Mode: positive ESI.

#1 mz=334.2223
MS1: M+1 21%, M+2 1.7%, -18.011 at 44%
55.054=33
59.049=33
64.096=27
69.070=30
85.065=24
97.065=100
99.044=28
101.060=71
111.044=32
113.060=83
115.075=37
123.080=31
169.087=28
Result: The ion is C16H32NO6+. Estimated probability 0.96. Observed at 1625 s. CE 30.
Annotated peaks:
169.087: C12H11N+•
123.080: C8H11O+
115.075: C6H11O2+
113.060: C6H9O2+
111.044: C6H7O2+
101.060: C5H9O2+
99.044: C5H7O2+
97.065: C6H9O+
85.065: C5H9O+
69.070: C5H9+
59.049: C3H7O+
55.054: C4H7+

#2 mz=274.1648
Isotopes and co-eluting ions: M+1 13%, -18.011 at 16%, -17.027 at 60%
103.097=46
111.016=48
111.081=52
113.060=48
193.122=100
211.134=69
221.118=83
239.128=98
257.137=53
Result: The ion is C13H24NO5+. Estimated probability 1.00. Observed at 1625 s. CE 30.
Annotated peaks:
239.128: C13H19O4+ loss of H2O + NH3
221.118: C13H17O3+ loss of 2 H2O + NH3
193.122: C12H17O2+ loss of CH7NO3
113.060: C6H9O2+ loss of C7H15NO3
111.081: C7H11O+ loss of C6H13NO4

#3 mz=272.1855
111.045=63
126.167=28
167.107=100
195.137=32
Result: The ion is C14H26NO4+. Estimated probability 0.93. Observed at 1618 s. CE 30.
Annotated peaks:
195.137: C12H19O2+ loss of C2H7NO2
167.107: C10H15O2+ loss of C4H11NO2
111.045: C6H7O2+ loss of C8H19NO2

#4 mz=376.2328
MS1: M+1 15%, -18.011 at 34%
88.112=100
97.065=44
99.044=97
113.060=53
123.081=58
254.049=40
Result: Ion formula probably C18H34NO7+. Estimated probability 0.67. Observed at 1619 s. CE 30.
Annotated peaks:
123.081: C8H11O+
113.060: C6H9O2+
99.044: C5H7O2+
97.065: C6H9O+
88.112: C5H14N+

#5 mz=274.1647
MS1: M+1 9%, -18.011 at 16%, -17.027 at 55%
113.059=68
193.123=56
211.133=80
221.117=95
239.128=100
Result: The ion is C13H24NO5+. Estimated probability 0.90. Observed at 1619 s. CE 30.
Annotated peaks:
239.128: C13H19O4+ loss of H2O + NH3
221.117: C13H17O3+ loss of 2 H2O + NH3
211.133: C12H19O3+ loss of CH5NO2
193.123: C12H17O2+ loss of CH7NO3
113.059: C6H9O2+ loss of C7H15NO3

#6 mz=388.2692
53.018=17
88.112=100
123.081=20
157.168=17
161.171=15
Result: The ion is C20H38NO6+. Estimated probability 0.91. Observed at 1614 s. CE 30.
Annotated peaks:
123.081: C8H11O+
88.112: C5H14N+

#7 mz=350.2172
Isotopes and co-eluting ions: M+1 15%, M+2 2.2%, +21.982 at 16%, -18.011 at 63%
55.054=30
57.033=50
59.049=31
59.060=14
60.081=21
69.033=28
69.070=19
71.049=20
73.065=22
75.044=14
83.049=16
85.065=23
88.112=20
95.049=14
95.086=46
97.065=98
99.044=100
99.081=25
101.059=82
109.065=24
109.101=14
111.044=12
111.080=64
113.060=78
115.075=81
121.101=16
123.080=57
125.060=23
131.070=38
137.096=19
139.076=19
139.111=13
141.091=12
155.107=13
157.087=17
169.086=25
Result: The ion is C16H32NO7+. Estimated probability 1.00. Observed at 1622 s. CE 30.
Annotated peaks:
169.086: C9H13O3+ loss of C7H19NO4
141.091: C8H13O2+
139.111: C9H15O+
139.076: C8H11O2+
137.096: C9H13O+
131.070: C6H11O3+
125.060: C7H9O2+
123.080: C8H11O+
121.101: C9H13+
115.075: C6H11O2+
113.060: C6H9O2+
111.080: C7H11O+
111.044: C6H7O2+
109.101: C8H13+
109.065: C7H9O+
101.059: C5H9O2+
99.081: C6H11O+
99.044: C5H7O2+
97.065: C6H9O+
95.086: C7H11+
95.049: C6H7O+
85.065: C5H9O+
83.049: C5H7O+
75.044: C3H7O2+
73.065: C4H9O+
71.049: C4H7O+
69.070: C5H9+
69.033: C4H5O+
59.049: C3H7O+
57.033: C3H5O+
55.054: C4H7+

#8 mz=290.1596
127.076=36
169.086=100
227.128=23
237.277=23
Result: The ion is C13H24NO6+. Estimated probability 0.97. Observed at 1616 s. CE 30.
Chance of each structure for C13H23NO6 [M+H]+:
0.18 diethyl 2-[(2S)-4-methyl-1-nitropentan-2-yl]propanedioate, CCOC(=O)C(C(=O)OCC)C(CC(C)C)C[N+](=O)[O-]
0.82 other
Annotated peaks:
227.128: C12H19O4+ loss of CH5NO2
169.086: C9H13O3+ loss of C4H11NO3
127.076: C7H11O2+ loss of C6H13NO4

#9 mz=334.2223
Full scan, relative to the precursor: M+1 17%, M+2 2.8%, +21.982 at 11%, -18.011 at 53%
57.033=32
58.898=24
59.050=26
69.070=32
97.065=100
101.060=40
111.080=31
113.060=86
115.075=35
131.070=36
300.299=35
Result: The ion is C16H32NO6+. Estimated probability 0.96. Observed at 1619 s. CE 30.
Annotated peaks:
131.070: C6H11O3+
115.075: C6H11O2+
113.060: C6H9O2+
111.080: C7H11O+
101.060: C5H9O2+
97.065: C6H9O+
69.070: C5H9+
59.050: C3H7O+
57.033: C3H5O+

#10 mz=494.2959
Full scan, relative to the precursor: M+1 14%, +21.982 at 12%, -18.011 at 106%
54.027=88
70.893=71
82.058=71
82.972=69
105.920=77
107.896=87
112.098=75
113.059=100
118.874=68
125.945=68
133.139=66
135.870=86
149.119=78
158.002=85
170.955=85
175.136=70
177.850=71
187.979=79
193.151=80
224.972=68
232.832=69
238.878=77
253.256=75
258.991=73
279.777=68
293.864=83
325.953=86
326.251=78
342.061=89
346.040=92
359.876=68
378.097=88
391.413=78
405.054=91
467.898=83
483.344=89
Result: Unassigned. Observed at 1621 s. CE 30.

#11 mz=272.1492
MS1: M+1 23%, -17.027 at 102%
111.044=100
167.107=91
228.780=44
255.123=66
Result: The ion is C13H22NO5+. Estimated probability 0.91. Observed at 1621 s. CE 30.
Annotated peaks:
167.107: C10H15O2+ loss of C3H7NO3
111.044: C6H7O2+ loss of C7H15NO3

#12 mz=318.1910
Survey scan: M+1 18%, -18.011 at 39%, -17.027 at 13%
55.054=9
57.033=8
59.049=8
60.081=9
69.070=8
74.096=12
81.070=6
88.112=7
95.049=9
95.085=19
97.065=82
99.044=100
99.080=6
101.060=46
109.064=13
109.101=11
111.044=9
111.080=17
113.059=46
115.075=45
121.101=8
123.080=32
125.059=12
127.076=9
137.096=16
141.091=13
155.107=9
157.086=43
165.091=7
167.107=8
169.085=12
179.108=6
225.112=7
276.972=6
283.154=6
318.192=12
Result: Ion C15H28NO6+, likely [M+NH4]+ of C15H24O6; structure open. Estimated probability 0.93. Observed at 1613 s. CE 30.
Annotated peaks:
318.192: C15H28NO6+ (precursor)
283.154: C15H23O5+ loss of H2O + NH3
225.112: C12H17O4+ loss of C3H11NO2
169.085: C9H13O3+ loss of C6H15NO3
167.107: C10H15O2+ loss of C5H13NO4
165.091: C10H13O2+ loss of C5H15NO4
157.086: C8H13O3+ loss of C7H15NO3
155.107: C9H15O2+ loss of C6H13NO4
141.091: C8H13O2+ loss of C7H15NO4
137.096: C9H13O+ loss of C6H15NO5
127.076: C7H11O2+ loss of C8H17NO4
125.059: C7H9O2+ loss of C8H19NO4
123.080: C8H11O+ loss of C7H17NO5
121.101: C9H13+ loss of C6H15NO6
115.075: C6H11O2+
113.059: C6H9O2+
111.080: C7H11O+
111.044: C6H7O2+
109.101: C8H13+
109.064: C7H9O+
101.060: C5H9O2+
99.080: C6H11O+
99.044: C5H7O2+
97.065: C6H9O+
95.085: C7H11+
95.049: C6H7O+
81.070: C6H9+
69.070: C5H9+
59.049: C3H7O+
57.033: C3H5O+
55.054: C4H7+

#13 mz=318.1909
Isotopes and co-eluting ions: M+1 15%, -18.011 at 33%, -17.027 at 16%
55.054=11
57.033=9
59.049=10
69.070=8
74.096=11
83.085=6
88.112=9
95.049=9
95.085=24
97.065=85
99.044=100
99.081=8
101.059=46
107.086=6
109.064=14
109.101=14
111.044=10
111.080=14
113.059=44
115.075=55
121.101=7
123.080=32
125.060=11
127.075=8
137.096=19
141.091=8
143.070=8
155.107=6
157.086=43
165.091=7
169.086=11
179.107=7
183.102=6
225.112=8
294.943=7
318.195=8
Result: The ion is C15H28NO6+. Estimated probability 0.94. Observed at 1625 s. CE 30.
Annotated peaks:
225.112: C12H17O4+ loss of C3H11NO2
183.102: C10H15O3+ loss of C5H13NO3
169.086: C9H13O3+ loss of C6H15NO3
165.091: C10H13O2+ loss of C5H15NO4
157.086: C8H13O3+ loss of C7H15NO3
155.107: C9H15O2+ loss of C6H13NO4
143.070: C7H11O3+ loss of C8H17NO3
141.091: C8H13O2+ loss of C7H15NO4
137.096: C9H13O+ loss of C6H15NO5
127.075: C7H11O2+ loss of C8H17NO4
125.060: C7H9O2+ loss of C8H19NO4
123.080: C8H11O+ loss of C7H17NO5
121.101: C9H13+ loss of C6H15NO6
115.075: C6H11O2+
113.059: C6H9O2+
111.080: C7H11O+
111.044: C6H7O2+
109.101: C8H13+
109.064: C7H9O+
107.086: C8H11+
101.059: C5H9O2+
99.081: C6H11O+
99.044: C5H7O2+
97.065: C6H9O+
95.085: C7H11+
95.049: C6H7O+
83.085: C6H11+
69.070: C5H9+
59.049: C3H7O+
57.033: C3H5O+
55.054: C4H7+

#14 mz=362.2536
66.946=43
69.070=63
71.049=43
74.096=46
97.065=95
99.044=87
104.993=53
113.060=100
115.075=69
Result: The ion is C18H36NO6+. Estimated probability 0.92. Observed at 1626 s. CE 30.
Annotated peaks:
115.075: C6H11O2+
113.060: C6H9O2+
99.044: C5H7O2+
97.065: C6H9O+
74.096: C4H12N+
71.049: C4H7O+
69.070: C5H9+

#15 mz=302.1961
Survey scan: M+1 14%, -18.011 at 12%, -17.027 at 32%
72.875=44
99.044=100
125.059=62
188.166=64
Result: The ion is C15H28NO5+. Estimated probability 0.95. Observed at 1622 s. CE 30.
Annotated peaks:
125.059: C7H9O2+ loss of C8H19NO3
99.044: C5H7O2+

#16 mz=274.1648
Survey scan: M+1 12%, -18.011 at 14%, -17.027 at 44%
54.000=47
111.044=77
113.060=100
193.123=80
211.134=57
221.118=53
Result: Ion C13H24NO5+, likely [M+NH4]+ of C13H20O5; structure open. Estimated probability 0.94. Observed at 1613 s. CE 30.
Annotated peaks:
221.118: C13H17O3+ loss of 2 H2O + NH3
193.123: C12H17O2+ loss of CH7NO3
113.060: C6H9O2+ loss of C7H15NO3
111.044: C6H7O2+ loss of C7H17NO3

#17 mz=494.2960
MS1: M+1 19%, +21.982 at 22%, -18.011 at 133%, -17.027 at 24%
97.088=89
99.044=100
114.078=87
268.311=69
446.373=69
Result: No annotation. Observed at 1613 s. CE 30.

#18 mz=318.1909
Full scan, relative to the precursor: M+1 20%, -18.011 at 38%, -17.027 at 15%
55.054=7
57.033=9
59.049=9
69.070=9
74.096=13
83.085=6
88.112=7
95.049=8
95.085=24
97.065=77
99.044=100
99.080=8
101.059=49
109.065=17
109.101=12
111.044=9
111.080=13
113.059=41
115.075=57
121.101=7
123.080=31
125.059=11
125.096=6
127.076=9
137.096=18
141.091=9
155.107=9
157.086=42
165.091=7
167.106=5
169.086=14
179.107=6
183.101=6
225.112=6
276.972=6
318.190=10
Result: The ion is C15H28NO6+. Estimated probability 0.94. Observed at 1619 s. CE 30.
Annotated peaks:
318.190: C15H28NO6+ (precursor)
225.112: C12H17O4+ loss of C3H11NO2
183.101: C10H15O3+ loss of C5H13NO3
169.086: C9H13O3+ loss of C6H15NO3
167.106: C10H15O2+ loss of C5H13NO4
165.091: C10H13O2+ loss of C5H15NO4
157.086: C8H13O3+ loss of C7H15NO3
155.107: C9H15O2+ loss of C6H13NO4
141.091: C8H13O2+ loss of C7H15NO4
137.096: C9H13O+ loss of C6H15NO5
127.076: C7H11O2+ loss of C8H17NO4
125.096: C8H13O+ loss of C7H15NO5
125.059: C7H9O2+ loss of C8H19NO4
123.080: C8H11O+ loss of C7H17NO5
121.101: C9H13+ loss of C6H15NO6
115.075: C6H11O2+
113.059: C6H9O2+
111.080: C7H11O+
111.044: C6H7O2+
109.101: C8H13+
109.065: C7H9O+
101.059: C5H9O2+
99.080: C6H11O+
99.044: C5H7O2+
97.065: C6H9O+
95.085: C7H11+
95.049: C6H7O+
83.085: C6H11+
69.070: C5H9+
59.049: C3H7O+
57.033: C3H5O+
55.054: C4H7+

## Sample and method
Sample origin: Caenorhabditis elegans
Mass spectrometer: Thermo Orbitrap ID-X Tribrid
Method: positive mode lipidomics, C18
Medium: NGM plates with OP50, 51 mM NaCl
Time: day 1 adult
Genotype: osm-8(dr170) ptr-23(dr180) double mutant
Material: whole worms (day 1 adults)
Run details: sample source: C.Elegans tissue
Dataset: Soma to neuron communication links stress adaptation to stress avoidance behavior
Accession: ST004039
